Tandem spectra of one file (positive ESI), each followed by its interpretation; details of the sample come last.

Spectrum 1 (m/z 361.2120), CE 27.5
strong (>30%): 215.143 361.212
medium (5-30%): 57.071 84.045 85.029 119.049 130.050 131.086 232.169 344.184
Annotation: The ion is C20H29N2O4+. Estimated probability 0.96.
Annotated peaks: 57.071 C4H9+; 84.045 C4H6NO+; 85.029 C4H5O2+; 119.049 C8H7O+; 130.050 C5H8NO3+; 131.086 C10H11+; 215.143 C15H19O+; 232.169 C15H22NO+; 361.212 precursor

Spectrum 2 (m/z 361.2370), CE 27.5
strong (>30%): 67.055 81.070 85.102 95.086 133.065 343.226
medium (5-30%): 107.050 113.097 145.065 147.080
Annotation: The ion is C22H33O4+. Estimated probability 1.00.
Annotated peaks: 67.055 C5H7+; 81.070 C6H9+; 85.102 C6H13+; 95.086 C7H11+; 107.050 C7H7O+; 113.097 C7H13O+; 133.065 C9H9O+; 145.065 C10H9O+; 147.080 C10H11O+; 343.226 C22H31O3+ (H2O lost)

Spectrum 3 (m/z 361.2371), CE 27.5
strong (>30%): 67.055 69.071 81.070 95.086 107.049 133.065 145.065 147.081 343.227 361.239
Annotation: The ion is C22H33O4+. Estimated probability 0.99.
Annotated peaks: 67.055 C5H7+; 69.071 C5H9+; 81.070 C6H9+; 95.086 C7H11+; 107.049 C7H7O+; 133.065 C9H9O+; 145.065 C10H9O+; 147.081 C10H11O+; 343.227 C22H31O3+ (H2O lost); 361.239 precursor

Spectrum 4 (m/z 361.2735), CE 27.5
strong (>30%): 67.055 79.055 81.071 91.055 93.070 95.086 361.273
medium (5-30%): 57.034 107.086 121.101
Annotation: The ion is C23H37O3+. Estimated probability 1.00.
Annotated peaks: 57.034 C3H5O+; 67.055 C5H7+; 79.055 C6H7+; 81.071 C6H9+; 91.055 C7H7+; 93.070 C7H9+; 95.086 C7H11+; 107.086 C8H11+; 121.101 C9H13+; 361.273 precursor

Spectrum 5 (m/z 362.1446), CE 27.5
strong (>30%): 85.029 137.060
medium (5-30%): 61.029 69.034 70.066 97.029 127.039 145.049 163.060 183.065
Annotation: C15H24NO9+; most likely C15H20O9 as [M+NH4]+. No structure assigned. Estimated probability 0.95.
Annotated peaks: 61.029 C2H5O2+; 69.034 C4H5O+; 85.029 C4H5O2+; 97.029 C5H5O2+; 127.039 C6H7O3+; 137.060 C8H9O2+; 145.049 C6H9O4+; 163.060 C6H11O5+; 183.065 C9H11O4+

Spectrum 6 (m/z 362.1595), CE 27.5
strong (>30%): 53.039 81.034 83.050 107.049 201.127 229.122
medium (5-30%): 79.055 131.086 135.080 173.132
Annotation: The ion is C19H24NO6+. Estimated probability 0.91.
Annotated peaks: 53.039 C4H5+; 79.055 C6H7+; 81.034 C5H5O+; 83.050 C5H7O+; 107.049 C7H7O+; 131.086 C10H11+; 135.080 C9H11O+; 173.132 C13H17+; 201.127 C14H17O+; 229.122 C15H17O2+

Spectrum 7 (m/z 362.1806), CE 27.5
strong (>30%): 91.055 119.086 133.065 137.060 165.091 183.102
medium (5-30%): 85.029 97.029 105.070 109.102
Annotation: C16H28NO8+; most likely C16H24O8 as [M+NH4]+. No structure assigned. Estimated probability 0.92.
Annotated peaks: 85.029 C4H5O2+; 91.055 C7H7+; 97.029 C5H5O2+; 105.070 C8H9+; 109.102 C8H13+; 119.086 C9H11+; 133.065 C9H9O+; 137.060 C8H9O2+; 165.091 C10H13O2+; 183.102 C10H15O3+
Candidates for C16H24O8 [M+NH4]+, with the chance of each: CC(C)c1cc(O)c(CO)cc1OC1OC(CO)C(O)C(O)C1O (in silico), p=14%; other, p=86%

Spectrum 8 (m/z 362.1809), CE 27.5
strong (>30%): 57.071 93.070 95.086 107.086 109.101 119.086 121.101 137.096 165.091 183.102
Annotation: C16H28NO8+; most likely C16H24O8 as [M+NH4]+. No structure assigned. Estimated probability 0.98.
Annotated peaks: 57.071 C4H9+; 93.070 C7H9+; 95.086 C7H11+; 107.086 C8H11+; 109.101 C8H13+; 119.086 C9H11+; 121.101 C9H13+; 137.096 C9H13O+; 165.091 C10H13O2+; 183.102 C10H15O3+

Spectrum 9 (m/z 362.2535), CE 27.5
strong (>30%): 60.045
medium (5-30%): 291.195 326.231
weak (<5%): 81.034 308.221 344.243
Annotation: C18H36NO6+; most likely C18H35NO6 as [M+H]+. No structure assigned. Estimated probability 0.95.
Annotated peaks: 60.045 C2H6NO+; 81.034 C5H5O+; 291.195 C18H27O3+ (H9NO3 lost); 344.243 C18H34NO5+ (H2O lost)

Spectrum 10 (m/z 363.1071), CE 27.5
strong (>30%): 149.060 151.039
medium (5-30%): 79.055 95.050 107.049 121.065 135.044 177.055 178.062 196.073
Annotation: C18H19O8+; most likely C18H18O8 as [M+H]+. No structure assigned. Estimated probability 0.87.
Annotated peaks: 79.055 C6H7+; 95.050 C6H7O+; 107.049 C7H7O+; 121.065 C8H9O+; 135.044 C8H7O2+; 149.060 C9H9O2+; 151.039 C8H7O3+; 177.055 C10H9O3+; 178.062 C10H10O3+•; 196.073 C10H12O4+•
Candidates for C18H18O8 [M+H]+, with the chance of each: COc1cc(C(=O)C(CO)Oc2ccc(C(=O)O)cc2OC)ccc1O (in silico), p=18%; other, p=82%

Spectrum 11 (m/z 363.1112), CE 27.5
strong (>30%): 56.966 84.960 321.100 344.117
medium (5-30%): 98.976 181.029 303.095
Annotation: No confident match or formula.

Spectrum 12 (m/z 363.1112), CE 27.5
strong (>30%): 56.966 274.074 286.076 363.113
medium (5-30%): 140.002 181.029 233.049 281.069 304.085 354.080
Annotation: Unknown.

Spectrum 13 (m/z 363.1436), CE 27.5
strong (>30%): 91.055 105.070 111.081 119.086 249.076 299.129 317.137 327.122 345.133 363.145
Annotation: C19H23O7+; most likely C19H22O7 as [M+H]+. No structure assigned. Estimated probability 0.91.
Annotated peaks: 91.055 C7H7+; 105.070 C8H9+; 111.081 C7H11O+; 119.086 C9H11+; 249.076 C13H13O5+; 299.129 C18H19O4+ (CH2O2 + H2O lost); 327.122 C19H19O5+ (2 H2O lost); 345.133 C19H21O6+ (H2O lost); 363.145 precursor
Candidates for C19H22O7 [M+H]+, with the chance of each: Nagilactone C, CC(C)c1oc(=O)cc2c1C(O)C1OC(=O)C3(C)C(O)C4OC4C2(C)C13, p=8%; CC(CO)C1OC(=O)C=C2C3(C)CC4OC4C4(C)C(=O)OC(C34)C3OC213, p=5%; other, p=87%

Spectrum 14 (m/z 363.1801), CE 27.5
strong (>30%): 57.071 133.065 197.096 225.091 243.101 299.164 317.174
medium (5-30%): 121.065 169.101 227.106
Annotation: C20H27O6+; most likely C20H26O6 as [M+H]+. No structure assigned. Estimated probability 0.92.
Annotated peaks: 57.071 C4H9+; 121.065 C8H9O+; 133.065 C9H9O+; 169.101 C13H13+; 197.096 C14H13O+; 227.106 C15H15O2+; 243.101 C15H15O3+; 299.164 C19H23O3+ (CH2O2 + H2O lost); 317.174 C19H25O4+ (CH2O2 lost)

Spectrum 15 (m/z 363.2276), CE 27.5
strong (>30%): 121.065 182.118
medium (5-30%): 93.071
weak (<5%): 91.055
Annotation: C20H31N2O4+; most likely C20H30N2O4 as [M+H]+. No structure assigned. Estimated probability 0.80.
Annotated peaks: 93.071 C7H9+; 121.065 C8H9O+; 182.118 C10H16NO2+

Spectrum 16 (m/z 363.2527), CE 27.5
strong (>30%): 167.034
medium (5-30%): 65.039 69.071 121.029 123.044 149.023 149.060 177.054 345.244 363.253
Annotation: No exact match. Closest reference: Ginkgolic acid, CCCCCCC=CCCCCCCCc1cccc(O)c1C(=O)O ([M+H]+ 347.2581), shifted by +15.9949 (+O). That gives C22H34O4 ([M+H]+). Treat the relationship as a lead only.
Annotated peaks: 69.071 C5H9+; 123.044 C7H7O2+; 149.023 C8H5O3+; 149.060 C9H9O2+; 167.034 C8H7O4+; 177.054 C10H9O3+; 345.244 C22H33O3+ (H2O lost); 363.253 precursor

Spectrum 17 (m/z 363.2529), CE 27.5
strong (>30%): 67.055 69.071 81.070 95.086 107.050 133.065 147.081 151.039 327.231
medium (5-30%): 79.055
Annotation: The ion is C22H35O4+. Estimated probability 1.00.
Annotated peaks: 67.055 C5H7+; 69.071 C5H9+; 79.055 C6H7+; 81.070 C6H9+; 95.086 C7H11+; 107.050 C7H7O+; 133.065 C9H9O+; 147.081 C10H11O+; 151.039 C8H7O3+

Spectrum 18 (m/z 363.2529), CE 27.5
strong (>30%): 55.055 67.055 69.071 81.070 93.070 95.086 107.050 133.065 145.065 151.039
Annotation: The ion is C22H35O4+. Estimated probability 1.00.
Annotated peaks: 55.055 C4H7+; 67.055 C5H7+; 69.071 C5H9+; 81.070 C6H9+; 93.070 C7H9+; 95.086 C7H11+; 107.050 C7H7O+; 133.065 C9H9O+; 145.065 C10H9O+; 151.039 C8H7O3+

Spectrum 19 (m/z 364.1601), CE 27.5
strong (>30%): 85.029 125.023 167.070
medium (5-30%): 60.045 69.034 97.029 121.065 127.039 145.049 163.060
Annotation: C15H26NO9+; most likely C15H22O9 as [M+NH4]+. No structure assigned. Estimated probability 0.99.
Annotated peaks: 69.034 C4H5O+; 85.029 C4H5O2+; 97.029 C5H5O2+; 121.065 C8H9O+; 125.023 C6H5O3+; 127.039 C6H7O3+; 145.049 C6H9O4+; 163.060 C6H11O5+; 167.070 C9H11O3+

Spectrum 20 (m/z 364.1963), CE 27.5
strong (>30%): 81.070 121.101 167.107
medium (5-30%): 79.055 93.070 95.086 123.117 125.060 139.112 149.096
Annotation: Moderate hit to [(2S,3R,4S,5S,6R)-3,4,5-trihydroxy-6-(hydroxymethyl)oxan-2-yl] (2E,6E)-8-hydroxy-2,6-dimethylocta-2,6-dienoate, CC(=CCO)CCC=C(C)C(=O)OC1OC(CO)C(O)C(O)C1O; C16H26O8 as [M+NH4]+. The formula is firmer than the structure.
Annotated peaks: 79.055 C6H7+; 81.070 C6H9+; 93.070 C7H9+; 95.086 C7H11+; 121.101 C9H13+; 123.117 C9H15+; 125.060 C7H9O2+; 139.112 C9H15O+; 149.096 C10H13O+; 167.107 C10H15O2+

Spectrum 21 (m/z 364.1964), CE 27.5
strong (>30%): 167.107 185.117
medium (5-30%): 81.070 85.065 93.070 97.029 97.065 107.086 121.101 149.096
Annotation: C16H30NO8+; most likely C16H26O8 as [M+NH4]+. No structure assigned. Estimated probability 0.97.
Annotated peaks: 81.070 C6H9+; 85.065 C5H9O+; 93.070 C7H9+; 97.029 C5H5O2+; 97.065 C6H9O+; 107.086 C8H11+; 121.101 C9H13+; 149.096 C10H13O+; 167.107 C10H15O2+; 185.117 C10H17O3+

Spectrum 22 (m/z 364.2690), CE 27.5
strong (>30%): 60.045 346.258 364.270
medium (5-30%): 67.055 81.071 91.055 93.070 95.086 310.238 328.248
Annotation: C18H38NO6+; most likely C18H37NO6 as [M+H]+. No structure assigned. Estimated probability 0.97.
Annotated peaks: 60.045 C2H6NO+; 67.055 C5H7+; 81.071 C6H9+; 91.055 C7H7+; 93.070 C7H9+; 95.086 C7H11+; 310.238 C18H32NO3+ (3 H2O lost); 328.248 C18H34NO4+ (2 H2O lost); 364.270 precursor

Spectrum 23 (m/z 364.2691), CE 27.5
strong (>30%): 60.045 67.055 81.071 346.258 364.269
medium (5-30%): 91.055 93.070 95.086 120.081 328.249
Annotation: C18H38NO6+; most likely C18H37NO6 as [M+H]+. No structure assigned. Estimated probability 0.98.
Annotated peaks: 60.045 C2H6NO+; 67.055 C5H7+; 81.071 C6H9+; 91.055 C7H7+; 93.070 C7H9+; 95.086 C7H11+; 120.081 C8H10N+; 328.249 C18H34NO4+ (2 H2O lost); 364.269 precursor

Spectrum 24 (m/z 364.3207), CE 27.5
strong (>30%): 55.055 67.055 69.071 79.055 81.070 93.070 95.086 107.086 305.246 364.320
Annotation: C23H42NO2+; most likely C23H42NO2 as [M]+. No structure assigned. Estimated probability 0.94.
Annotated peaks: 55.055 C4H7+; 67.055 C5H7+; 69.071 C5H9+; 79.055 C6H7+; 81.070 C6H9+; 93.070 C7H9+; 95.086 C7H11+; 107.086 C8H11+; 364.320 precursor

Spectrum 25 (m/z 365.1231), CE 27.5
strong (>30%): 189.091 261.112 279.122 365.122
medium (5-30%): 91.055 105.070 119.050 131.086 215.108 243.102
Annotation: The ion is C18H21O8+. Estimated probability 0.97.
Annotated peaks: 91.055 C7H7+; 105.070 C8H9+; 119.050 C8H7O+; 131.086 C10H11+; 189.091 C12H13O2+; 243.102 C15H15O3+; 261.112 C15H17O4+; 279.122 C15H19O5+ (C3H2O3 lost); 365.122 precursor

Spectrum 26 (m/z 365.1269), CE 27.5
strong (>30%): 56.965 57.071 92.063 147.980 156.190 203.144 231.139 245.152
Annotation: Not annotated.

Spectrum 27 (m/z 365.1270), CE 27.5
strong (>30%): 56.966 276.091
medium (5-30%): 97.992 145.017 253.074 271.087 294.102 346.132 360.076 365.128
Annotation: Unknown.

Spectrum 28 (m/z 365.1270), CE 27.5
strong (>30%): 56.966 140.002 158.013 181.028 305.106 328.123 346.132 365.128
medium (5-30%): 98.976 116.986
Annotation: No confident match or formula.

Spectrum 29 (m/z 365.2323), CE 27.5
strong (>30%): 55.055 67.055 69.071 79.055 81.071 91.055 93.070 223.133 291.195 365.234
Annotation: The ion is C21H33O5+. Estimated probability 0.99.
Annotated peaks: 55.055 C4H7+; 67.055 C5H7+; 69.071 C5H9+; 79.055 C6H7+; 81.071 C6H9+; 91.055 C7H7+; 93.070 C7H9+; 223.133 C13H19O3+; 291.195 C18H27O3+ (C3H6O2 lost); 365.234 precursor

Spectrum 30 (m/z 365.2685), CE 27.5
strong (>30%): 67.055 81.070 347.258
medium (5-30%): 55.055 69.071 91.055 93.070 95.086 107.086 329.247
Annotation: The ion is C22H37O4+. Estimated probability 1.00.
Annotated peaks: 55.055 C4H7+; 67.055 C5H7+; 69.071 C5H9+; 81.070 C6H9+; 91.055 C7H7+; 93.070 C7H9+; 95.086 C7H11+; 107.086 C8H11+; 329.247 C22H33O2+ (2 H2O lost); 347.258 C22H35O3+ (H2O lost)

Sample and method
Study organism: Ginkgo biloba
Instrument: Q Exactive
Data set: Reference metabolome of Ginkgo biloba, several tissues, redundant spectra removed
